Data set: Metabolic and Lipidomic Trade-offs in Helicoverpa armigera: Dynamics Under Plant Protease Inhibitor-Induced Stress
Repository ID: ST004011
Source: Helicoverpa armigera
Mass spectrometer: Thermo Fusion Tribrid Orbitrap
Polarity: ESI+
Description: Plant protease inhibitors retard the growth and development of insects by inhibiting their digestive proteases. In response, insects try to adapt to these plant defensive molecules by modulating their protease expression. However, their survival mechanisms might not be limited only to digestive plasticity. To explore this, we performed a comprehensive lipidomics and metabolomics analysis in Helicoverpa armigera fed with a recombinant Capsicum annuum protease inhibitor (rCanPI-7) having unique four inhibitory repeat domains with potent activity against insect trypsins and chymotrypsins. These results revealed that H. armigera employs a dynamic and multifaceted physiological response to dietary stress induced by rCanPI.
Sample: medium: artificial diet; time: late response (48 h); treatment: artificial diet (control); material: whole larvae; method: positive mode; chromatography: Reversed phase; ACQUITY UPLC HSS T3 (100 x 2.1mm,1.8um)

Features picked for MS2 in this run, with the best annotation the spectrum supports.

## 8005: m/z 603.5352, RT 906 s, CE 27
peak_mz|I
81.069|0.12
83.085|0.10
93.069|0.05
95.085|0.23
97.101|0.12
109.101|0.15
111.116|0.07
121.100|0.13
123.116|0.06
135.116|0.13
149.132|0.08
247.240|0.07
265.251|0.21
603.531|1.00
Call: The ion is C39H71O4+.
Fragment ions: 81.069: C6H9+; 83.085: C6H11+; 93.069: C7H9+; 95.085: C7H11+; 97.101: C7H13+; 109.101: C8H13+; 111.116: C8H15+; 121.100: C9H13+; 123.116: C9H15+; 135.116: C10H15+; 149.132: C11H17+; 247.240: C18H31+; 265.251: C18H33O+; 603.531: C39H71O4+ precursor

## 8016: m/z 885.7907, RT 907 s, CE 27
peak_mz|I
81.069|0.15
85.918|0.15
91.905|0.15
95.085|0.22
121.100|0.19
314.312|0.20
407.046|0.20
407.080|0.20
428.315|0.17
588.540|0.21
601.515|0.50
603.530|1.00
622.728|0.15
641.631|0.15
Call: C57H105O6+; most likely C57H104O6 as [M+H]+. No structure assigned.
Fragment ions: 81.069: C6H9+; 95.085: C7H11+; 121.100: C9H13+; 601.515: C39H69O4+; 603.530: C39H71O4+

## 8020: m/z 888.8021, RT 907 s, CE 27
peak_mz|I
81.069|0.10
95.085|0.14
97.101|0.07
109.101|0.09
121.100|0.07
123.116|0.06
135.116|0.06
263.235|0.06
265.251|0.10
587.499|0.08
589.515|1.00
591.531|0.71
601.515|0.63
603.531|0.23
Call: Lipid: TG 53:3 (C56H102O6, [M+NH4]+).
Fragment ions: 81.069: C6H9+; 95.085: C7H11+; 97.101: C7H13+; 109.101: C8H13+; 121.100: C9H13+; 123.116: C9H15+; 135.116: C10H15+; 263.235: C18H31O+; 265.251: C18H33O+; 587.499: C38H67O4+; 589.515: C38H69O4+; 591.531: C38H71O4+; 601.515: C39H69O4+; 603.531: C39H71O4+

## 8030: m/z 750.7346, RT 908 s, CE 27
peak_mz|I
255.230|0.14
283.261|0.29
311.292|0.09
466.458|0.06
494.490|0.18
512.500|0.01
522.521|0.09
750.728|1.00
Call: Best ion formula, uncertain: C48H96NO4+.
Fragment ions: 255.230: C16H31O2+; 283.261: C18H35O2+; 311.292: C20H39O2+; 466.458: C30H60NO2+; 494.490: C32H64NO2+; 522.521: C34H68NO2+; 750.728: C48H96NO4+ precursor

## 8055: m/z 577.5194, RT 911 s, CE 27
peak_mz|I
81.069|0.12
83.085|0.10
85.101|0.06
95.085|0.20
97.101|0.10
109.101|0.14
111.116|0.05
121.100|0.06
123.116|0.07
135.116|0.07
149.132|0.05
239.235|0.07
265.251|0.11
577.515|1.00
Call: The ion is C37H69O4+. Class: Glycerolipids.
Fragment ions: 81.069: C6H9+; 83.085: C6H11+; 85.101: C6H13+; 95.085: C7H11+; 97.101: C7H13+; 109.101: C8H13+; 111.116: C8H15+; 121.100: C9H13+; 123.116: C9H15+; 135.116: C10H15+; 149.132: C11H17+; 239.235: C16H31O+; 265.251: C18H33O+; 577.515: C37H69O4+ precursor

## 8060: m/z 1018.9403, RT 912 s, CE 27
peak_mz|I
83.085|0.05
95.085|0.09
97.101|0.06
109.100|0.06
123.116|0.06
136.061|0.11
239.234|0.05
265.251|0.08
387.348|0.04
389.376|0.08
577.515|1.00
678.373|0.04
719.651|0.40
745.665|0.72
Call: Level 4: C64H120O7 | [M+NH4]+.
Fragment ions: 83.085: C6H11+; 95.085: C7H11+; 97.101: C7H13+; 109.100: C8H13+; 123.116: C9H15+; 265.251: C18H33O+; 389.376: C27H49O+; 577.515: C37H69O4+; 719.651: C46H87O5+; 745.665: C48H89O5+

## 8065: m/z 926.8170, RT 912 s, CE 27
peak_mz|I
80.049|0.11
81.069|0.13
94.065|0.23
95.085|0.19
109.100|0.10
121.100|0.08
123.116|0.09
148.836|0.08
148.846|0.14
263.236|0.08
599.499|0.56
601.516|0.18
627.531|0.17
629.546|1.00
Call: The ion is C59H108NO6+. Class: Glycerolipids.
Fragment ions: 81.069: C6H9+; 95.085: C7H11+; 109.100: C8H13+; 121.100: C9H13+; 123.116: C9H15+; 263.236: C18H31O+; 599.499: C39H67O4+; 601.516: C39H69O4+; 627.531: C41H71O4+; 629.546: C41H73O4+

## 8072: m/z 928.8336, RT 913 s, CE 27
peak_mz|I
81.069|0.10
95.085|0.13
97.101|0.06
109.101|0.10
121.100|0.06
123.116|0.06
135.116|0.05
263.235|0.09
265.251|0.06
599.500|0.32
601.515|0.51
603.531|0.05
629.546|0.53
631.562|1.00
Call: Level 3: TG 56:4 | C59H106O6 | [M+NH4]+.
Fragment ions: 81.069: C6H9+; 95.085: C7H11+; 97.101: C7H13+; 109.101: C8H13+; 121.100: C9H13+; 123.116: C9H15+; 135.116: C10H15+; 263.235: C18H31O+; 265.251: C18H33O+; 599.500: C39H67O4+; 601.515: C39H69O4+; 603.531: C39H71O4+; 629.546: C41H73O4+; 631.562: C41H75O4+

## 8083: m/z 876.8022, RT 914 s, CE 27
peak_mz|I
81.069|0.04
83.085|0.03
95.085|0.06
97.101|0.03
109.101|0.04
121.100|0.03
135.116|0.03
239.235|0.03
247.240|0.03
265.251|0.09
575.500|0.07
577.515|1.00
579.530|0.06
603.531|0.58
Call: triacylglycerol; TG 52:2; C55H102O6; [M+NH4]+.
Fragment ions: 95.085: C7H11+; 109.101: C8H13+; 265.251: C18H33O+; 575.500: C37H67O4+; 577.515: C37H69O4+; 579.530: C37H71O4+; 603.531: C39H71O4+

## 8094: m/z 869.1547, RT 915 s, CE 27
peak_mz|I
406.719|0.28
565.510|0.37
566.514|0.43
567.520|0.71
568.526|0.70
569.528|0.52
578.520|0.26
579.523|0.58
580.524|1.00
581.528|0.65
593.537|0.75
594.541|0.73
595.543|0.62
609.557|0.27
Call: Unknown.

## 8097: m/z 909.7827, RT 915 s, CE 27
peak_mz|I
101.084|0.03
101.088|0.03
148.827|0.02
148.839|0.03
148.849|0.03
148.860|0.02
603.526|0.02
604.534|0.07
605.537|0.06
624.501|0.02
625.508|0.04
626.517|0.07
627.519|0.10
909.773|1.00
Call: Not annotated.

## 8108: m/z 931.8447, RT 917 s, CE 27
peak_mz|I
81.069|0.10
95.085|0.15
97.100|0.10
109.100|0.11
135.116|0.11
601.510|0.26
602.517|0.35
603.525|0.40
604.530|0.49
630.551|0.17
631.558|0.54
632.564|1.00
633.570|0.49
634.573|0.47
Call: The ion is C58H111N2O6+. Another ion of the same compound would help confirm this.
Fragment ions: 81.069: C6H9+; 95.085: C7H11+; 97.100: C7H13+; 109.100: C8H13+; 135.116: C10H15+; 601.510: C34H69N2O6+; 603.525: C34H71N2O6+; 631.558: C36H75N2O6+; 634.573: C40H76NO4+

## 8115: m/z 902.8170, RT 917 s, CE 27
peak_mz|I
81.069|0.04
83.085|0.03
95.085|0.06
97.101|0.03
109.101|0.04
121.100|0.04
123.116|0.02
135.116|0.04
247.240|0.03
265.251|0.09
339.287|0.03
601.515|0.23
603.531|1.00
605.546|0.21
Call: triacylglycerol; TG 54:3; C57H104O6; [M+NH4]+.
Fragment ions: 81.069: C6H9+; 95.085: C7H11+; 109.101: C8H13+; 265.251: C18H33O+; 601.515: C39H69O4+; 603.531: C39H71O4+; 605.546: C39H73O4+

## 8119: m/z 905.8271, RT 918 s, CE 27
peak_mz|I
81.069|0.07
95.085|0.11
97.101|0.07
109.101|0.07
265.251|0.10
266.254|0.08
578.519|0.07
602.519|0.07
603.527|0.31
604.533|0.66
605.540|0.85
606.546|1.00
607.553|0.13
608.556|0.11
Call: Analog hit: TG 54:2 | [M+NH4]+ | delta +0.9952 | +N -CH. Likely C56H105NO6, observed as [M+NH4]+. The formula is firmer than the structure.
Fragment ions: 95.085: C7H11+; 97.101: C7H13+; 109.101: C8H13+; 265.251: C18H33O+

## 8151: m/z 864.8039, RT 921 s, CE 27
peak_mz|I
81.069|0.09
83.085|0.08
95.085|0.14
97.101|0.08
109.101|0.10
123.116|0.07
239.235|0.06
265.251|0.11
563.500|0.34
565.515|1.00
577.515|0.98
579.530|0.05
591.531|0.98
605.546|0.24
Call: Level 3: TG 51:1 | C54H102O6 | [M+NH4]+.
Fragment ions: 81.069: C6H9+; 83.085: C6H11+; 95.085: C7H11+; 97.101: C7H13+; 109.101: C8H13+; 123.116: C9H15+; 239.235: C16H31O+; 265.251: C18H33O+; 563.500: C36H67O4+; 565.515: C36H69O4+; 577.515: C37H69O4+; 579.530: C37H71O4+; 591.531: C38H71O4+; 605.546: C39H73O4+

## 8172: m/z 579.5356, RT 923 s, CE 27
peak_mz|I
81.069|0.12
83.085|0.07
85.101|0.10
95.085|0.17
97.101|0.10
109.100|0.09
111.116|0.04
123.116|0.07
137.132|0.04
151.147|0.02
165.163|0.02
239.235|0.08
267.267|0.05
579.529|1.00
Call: The ion is C37H71O4+.
Fragment ions: 81.069: C6H9+; 83.085: C6H11+; 85.101: C6H13+; 95.085: C7H11+; 97.101: C7H13+; 109.100: C8H13+; 111.116: C8H15+; 123.116: C9H15+; 137.132: C10H17+; 151.147: C11H19+; 165.163: C12H21+; 239.235: C16H31O+; 267.267: C18H35O+; 579.529: C37H71O4+ precursor

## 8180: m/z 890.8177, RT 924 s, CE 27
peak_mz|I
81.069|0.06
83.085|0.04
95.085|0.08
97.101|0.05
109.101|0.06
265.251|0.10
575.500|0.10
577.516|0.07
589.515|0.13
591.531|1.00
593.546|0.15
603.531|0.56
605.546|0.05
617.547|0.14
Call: [M+NH4]+ of TG 53:2, C56H104O6 (rule-based lipid annotation).
Fragment ions: 81.069: C6H9+; 95.085: C7H11+; 97.101: C7H13+; 109.101: C8H13+; 265.251: C18H33O+; 575.500: C37H67O4+; 577.516: C37H69O4+; 589.515: C38H69O4+; 591.531: C38H71O4+; 593.546: C38H73O4+; 603.531: C39H71O4+; 605.546: C39H73O4+; 617.547: C40H73O4+

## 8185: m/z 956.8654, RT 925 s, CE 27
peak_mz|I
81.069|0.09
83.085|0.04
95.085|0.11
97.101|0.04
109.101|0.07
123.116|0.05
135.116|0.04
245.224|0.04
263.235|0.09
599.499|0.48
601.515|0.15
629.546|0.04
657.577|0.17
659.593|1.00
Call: triacylglycerol; TG 58:4; C61H110O6; [M+NH4]+.
Fragment ions: 81.069: C6H9+; 83.085: C6H11+; 95.085: C7H11+; 109.101: C8H13+; 123.116: C9H15+; 263.235: C18H31O+; 599.499: C39H67O4+; 601.515: C39H69O4+; 657.577: C43H77O4+; 659.593: C43H79O4+

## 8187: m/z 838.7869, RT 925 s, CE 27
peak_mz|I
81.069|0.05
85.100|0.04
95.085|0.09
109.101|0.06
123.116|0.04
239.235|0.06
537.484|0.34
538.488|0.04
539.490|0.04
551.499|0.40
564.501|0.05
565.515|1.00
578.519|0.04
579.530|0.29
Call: triacylglycerol; TG 49:0; C52H100O6; [M+NH4]+. Only the total of carbons and double bonds is known.
Fragment ions: 81.069: C6H9+; 95.085: C7H11+; 109.101: C8H13+; 123.116: C9H15+; 239.235: C16H31O+; 537.484: C34H65O4+; 551.499: C35H67O4+; 565.515: C36H69O4+; 579.530: C37H71O4+

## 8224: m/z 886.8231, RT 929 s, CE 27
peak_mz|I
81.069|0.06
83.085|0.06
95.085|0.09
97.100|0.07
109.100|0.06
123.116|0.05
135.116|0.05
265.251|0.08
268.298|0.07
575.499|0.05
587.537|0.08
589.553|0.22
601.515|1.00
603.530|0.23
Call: C57H108NO5+; most likely C57H104O5 as [M+NH4]+. No structure assigned.
Fragment ions: 81.069: C6H9+; 83.085: C6H11+; 95.085: C7H11+; 97.100: C7H13+; 109.100: C8H13+; 123.116: C9H15+; 135.116: C10H15+; 265.251: C18H33O+; 268.298: C18H38N+; 575.499: C37H67O4+; 587.537: C39H71O3+; 589.553: C39H73O3+; 601.515: C39H69O4+; 603.530: C39H71O4+

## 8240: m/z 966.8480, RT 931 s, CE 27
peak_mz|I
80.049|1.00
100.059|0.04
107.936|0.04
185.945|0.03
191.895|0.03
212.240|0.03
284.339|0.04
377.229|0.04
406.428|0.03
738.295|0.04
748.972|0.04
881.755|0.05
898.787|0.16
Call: The ion is C60H113NNaO6+. Another ion of the same compound would help confirm this.
Fragment ions: 80.049: C5H6N+

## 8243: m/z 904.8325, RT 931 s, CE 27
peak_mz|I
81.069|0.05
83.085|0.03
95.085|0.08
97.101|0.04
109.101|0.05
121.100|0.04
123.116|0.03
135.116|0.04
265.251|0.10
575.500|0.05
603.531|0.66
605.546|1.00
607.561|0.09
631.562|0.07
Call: Level 3: TG 54:2 | C57H106O6 | [M+NH4]+.
Fragment ions: 81.069: C6H9+; 95.085: C7H11+; 97.101: C7H13+; 109.101: C8H13+; 265.251: C18H33O+; 575.500: C37H67O4+; 603.531: C39H71O4+; 605.546: C39H73O4+; 607.561: C39H75O4+; 631.562: C41H75O4+

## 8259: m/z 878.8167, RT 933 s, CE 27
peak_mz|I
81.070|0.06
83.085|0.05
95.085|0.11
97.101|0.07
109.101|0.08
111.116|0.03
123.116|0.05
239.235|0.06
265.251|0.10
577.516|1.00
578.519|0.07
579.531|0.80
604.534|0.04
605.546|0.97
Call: Lipid: TG 52:1 (C55H104O6, [M+NH4]+).
Fragment ions: 81.070: C6H9+; 83.085: C6H11+; 95.085: C7H11+; 97.101: C7H13+; 109.101: C8H13+; 123.116: C9H15+; 239.235: C16H31O+; 265.251: C18H33O+; 577.516: C37H69O4+; 579.531: C37H71O4+; 605.546: C39H73O4+

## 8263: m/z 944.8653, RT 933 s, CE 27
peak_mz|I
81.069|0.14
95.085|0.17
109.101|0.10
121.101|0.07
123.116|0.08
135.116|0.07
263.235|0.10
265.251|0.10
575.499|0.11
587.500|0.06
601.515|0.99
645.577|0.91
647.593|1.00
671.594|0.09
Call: triacylglycerol; TG 57:3; C60H110O6; [M+NH4]+. Only the total of carbons and double bonds is known.
Fragment ions: 81.069: C6H9+; 95.085: C7H11+; 109.101: C8H13+; 121.101: C9H13+; 123.116: C9H15+; 135.116: C10H15+; 263.235: C18H31O+; 265.251: C18H33O+; 575.499: C37H67O4+; 587.500: C38H67O4+; 601.515: C39H69O4+; 645.577: C42H77O4+; 647.593: C42H79O4+; 671.594: C44H79O4+

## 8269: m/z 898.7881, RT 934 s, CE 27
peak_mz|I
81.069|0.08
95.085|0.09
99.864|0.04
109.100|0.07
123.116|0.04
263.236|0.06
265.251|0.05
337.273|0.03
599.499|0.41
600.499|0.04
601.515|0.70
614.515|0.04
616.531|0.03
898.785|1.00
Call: C57H104NO6+; most likely C57H100O6 as [M+NH4]+. No structure assigned.
Fragment ions: 81.069: C6H9+; 95.085: C7H11+; 109.100: C8H13+; 123.116: C9H15+; 263.236: C18H31O+; 265.251: C18H33O+; 337.273: C21H37O3+; 599.499: C39H67O4+; 601.515: C39H69O4+; 898.785: C57H104NO6+ precursor

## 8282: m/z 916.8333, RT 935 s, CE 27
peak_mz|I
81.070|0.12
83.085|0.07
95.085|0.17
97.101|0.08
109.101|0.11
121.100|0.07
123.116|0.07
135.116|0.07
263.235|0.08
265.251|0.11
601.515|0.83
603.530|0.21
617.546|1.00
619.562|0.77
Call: triacylglycerol; TG 55:3; C58H106O6; [M+NH4]+.
Fragment ions: 81.070: C6H9+; 83.085: C6H11+; 95.085: C7H11+; 97.101: C7H13+; 109.101: C8H13+; 121.100: C9H13+; 123.116: C9H15+; 135.116: C10H15+; 263.235: C18H31O+; 265.251: C18H33O+; 601.515: C39H69O4+; 603.530: C39H71O4+; 617.546: C40H73O4+; 619.562: C40H75O4+

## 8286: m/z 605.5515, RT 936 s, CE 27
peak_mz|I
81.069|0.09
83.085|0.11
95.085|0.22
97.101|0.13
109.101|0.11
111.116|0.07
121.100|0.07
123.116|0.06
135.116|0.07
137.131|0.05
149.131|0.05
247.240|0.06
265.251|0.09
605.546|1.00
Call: C39H73O4+; most likely C39H74O5 as [M+H-H2O]+. No structure assigned.
Fragment ions: 81.069: C6H9+; 83.085: C6H11+; 95.085: C7H11+; 97.101: C7H13+; 109.101: C8H13+; 111.116: C8H15+; 121.100: C9H13+; 123.116: C9H15+; 135.116: C10H15+; 137.131: C10H17+; 149.131: C11H17+; 247.240: C18H31+; 265.251: C18H33O+; 605.546: C39H73O4+ precursor

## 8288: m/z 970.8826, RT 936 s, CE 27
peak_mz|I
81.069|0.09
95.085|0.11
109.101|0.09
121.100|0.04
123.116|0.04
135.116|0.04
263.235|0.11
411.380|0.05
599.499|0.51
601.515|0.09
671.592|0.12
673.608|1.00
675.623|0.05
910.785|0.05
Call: Level 3: TG 59:4 | C62H112O6 | [M+NH4]+.
Fragment ions: 81.069: C6H9+; 95.085: C7H11+; 109.101: C8H13+; 121.100: C9H13+; 123.116: C9H15+; 135.116: C10H15+; 263.235: C18H31O+; 411.380: C26H51O3+; 599.499: C39H67O4+; 601.515: C39H69O4+; 671.592: C44H79O4+; 673.608: C44H81O4+; 675.623: C44H83O4+

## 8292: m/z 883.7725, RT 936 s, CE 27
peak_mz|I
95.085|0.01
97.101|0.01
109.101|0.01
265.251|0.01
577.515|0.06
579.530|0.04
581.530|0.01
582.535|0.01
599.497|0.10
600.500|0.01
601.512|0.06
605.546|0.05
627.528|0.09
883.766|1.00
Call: C55H104NaO6+; most likely C55H104O6 as [M+Na]+. No structure assigned.
Fragment ions: 95.085: C7H11+; 97.101: C7H13+; 109.101: C8H13+; 265.251: C18H33O+; 599.497: C37H68NaO4+; 601.512: C37H70NaO4+; 627.528: C39H72NaO4+; 883.766: C55H104NaO6+ precursor

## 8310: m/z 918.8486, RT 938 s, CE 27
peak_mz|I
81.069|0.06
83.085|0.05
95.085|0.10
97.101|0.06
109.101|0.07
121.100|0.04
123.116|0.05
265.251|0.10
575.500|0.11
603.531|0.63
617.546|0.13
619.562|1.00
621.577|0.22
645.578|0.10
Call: Lipid: TG 55:2 (C58H108O6, [M+NH4]+).
Fragment ions: 81.069: C6H9+; 83.085: C6H11+; 95.085: C7H11+; 97.101: C7H13+; 109.101: C8H13+; 121.100: C9H13+; 123.116: C9H15+; 265.251: C18H33O+; 575.500: C37H67O4+; 603.531: C39H71O4+; 617.546: C40H73O4+; 619.562: C40H75O4+; 621.577: C40H77O4+; 645.578: C42H77O4+
